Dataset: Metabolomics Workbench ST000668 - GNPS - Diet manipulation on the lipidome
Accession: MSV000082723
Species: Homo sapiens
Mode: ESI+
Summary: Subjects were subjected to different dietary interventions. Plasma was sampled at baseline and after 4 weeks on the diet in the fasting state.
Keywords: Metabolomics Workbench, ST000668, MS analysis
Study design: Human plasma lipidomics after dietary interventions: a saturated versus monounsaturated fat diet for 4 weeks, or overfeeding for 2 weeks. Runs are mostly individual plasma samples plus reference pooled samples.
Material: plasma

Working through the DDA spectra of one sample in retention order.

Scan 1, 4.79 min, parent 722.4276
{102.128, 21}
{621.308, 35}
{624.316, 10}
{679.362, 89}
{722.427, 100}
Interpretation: Not annotated.

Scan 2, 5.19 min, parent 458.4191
{156.138, 5} C9H18NO+
{174.148, 20} C9H20NO2+
{325.309, 17} C21H41O2+
{417.160, 4}
{440.411, 1} C27H54NO3+ (H2O lost)
{458.419, 100} C27H56NO4+ (precursor)
Interpretation: Composition C27H56NO4+; not identified further. Likely class: Fatty Acyls. (p = 0.99)

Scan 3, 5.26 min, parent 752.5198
{132.138, 3} C7H18NO+
{184.072, 38} C5H15NO4P+
{391.283, 13} C24H39O4+
{413.266, 24}
{436.341, 12} C26H46NO4+
{449.338, 9} C24H50O5P+
{498.483, 9} C31H64NO3+
{622.476, 13}
{681.549, 39}
{752.520, 100} C42H75NO8P+ (precursor)
Interpretation: Level 3: PC 34:5 | C42H74NO8P | [M+H]+. Only the total of carbons and double bonds is known.

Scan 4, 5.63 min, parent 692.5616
{124.997, 3}
{184.073, 66} C5H15NO4P+
{185.076, 19}
{186.079, 19}
{187.076, 4} C12H11O2+
{674.554, 4}
{692.559, 100} C38H79NO7P+ (precursor)
Interpretation: Level 3: PC O-30:0 | C38H78NO7P | [M+H]+.

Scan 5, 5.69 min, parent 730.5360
{184.073, 28} C5H15NO4P+
{551.326, 2}
{719.567, 11}
{730.536, 100} C40H77NO8P+ (precursor)
Interpretation: Fragments are those of a phosphatidylcholine. Mass fits PC 32:2, C40H76NO8P, as [M+H]+. Only the total of carbons and double bonds is known.

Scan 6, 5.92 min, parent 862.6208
{184.073, 23} C9H12O4+•
{264.267, 6} C18H34N+
{520.506, 19} C34H66NO2+
{756.551, 100}
{844.610, 19} C46H86NO12+ (H2O lost)
{862.620, 22} C46H88NO13+ (precursor)
Interpretation: Likely formula C46H87NO13 ([M+H]+, ion C46H88NO13+). (p = 0.95)

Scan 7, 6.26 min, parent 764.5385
{184.072, 33}
{579.532, 27} C37H71O4+
{623.502, 49} C34H72O7P+
{756.551, 84}
{764.541, 100} C40H79NO10P+ (precursor)
Interpretation: Level 3: PS 34:0 | C40H78NO10P | [M+H]+.

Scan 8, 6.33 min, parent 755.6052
{184.073, 73} C5H15NO4P+
{185.076, 11}
{718.589, 100}
{755.599, 24} C43H84N2O6P+ (precursor)
Interpretation: [M+H]+ of SM 38:3;O2, C43H83N2O6P (rule-based lipid annotation).

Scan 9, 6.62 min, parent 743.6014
{184.073, 62} C5H15NO4P+
{185.076, 8}
{602.519, 43}
{732.541, 5}
{732.605, 100}
Interpretation: Level 3: SM 37:2;O2 | C42H83N2O6P | [M+H]+.

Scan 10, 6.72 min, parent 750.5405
{184.072, 6} C5H15NO4P+
{361.272, 5} C23H37O3+
{364.260, 3}
{387.287, 8} C25H39O3+
{390.277, 3}
{609.523, 57} C41H69O3+
{718.576, 48}
{750.542, 100} C43H77NO7P+ (precursor)
Interpretation: Composition C43H77NO7P+; not identified further. (p = 0.99)

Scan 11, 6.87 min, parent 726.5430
{337.274, 35} C21H37O3+
{361.274, 2} C23H37O3+
{363.283, 2}
{390.276, 17}
{460.279, 2} C23H43NO6P+
{585.519, 40} C39H69O3+
{708.535, 2} C41H75NO6P+ (H2O lost)
{726.540, 100} C41H77NO7P+ (precursor)
Interpretation: Composition C41H77NO7P+; not identified further. (p = 0.99)

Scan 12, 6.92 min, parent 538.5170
{236.235, 18} C16H30N+
{252.269, 7} C17H34N+
{264.268, 78} C18H34N+
{282.279, 10} C18H36NO+
{299.062, 10}
{301.048, 6}
{301.062, 8}
{505.104, 12}
{520.507, 100} C34H66NO2+ (H2O lost)
{538.513, 20} C34H68NO3+ (precursor)
Interpretation: [M+H]+ of Cer 18:1;O2/16:0, C34H67NO3 (rule-based lipid annotation).
